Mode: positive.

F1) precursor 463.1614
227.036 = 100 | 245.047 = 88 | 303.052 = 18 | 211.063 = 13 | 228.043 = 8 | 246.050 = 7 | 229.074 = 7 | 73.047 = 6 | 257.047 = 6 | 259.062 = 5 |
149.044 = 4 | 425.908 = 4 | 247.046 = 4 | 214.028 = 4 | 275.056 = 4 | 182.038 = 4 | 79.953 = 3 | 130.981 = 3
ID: Unknown. Retention time: 503 s.

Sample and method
Organisms in the study include: Bacteria, Fungi
Mass spectrometer: Q Exactive Plus
Method: reverse phase LC-MS/MS, Q Exactive Plus
Material: wood shavings extract
Extract: 50% methanol soak
Data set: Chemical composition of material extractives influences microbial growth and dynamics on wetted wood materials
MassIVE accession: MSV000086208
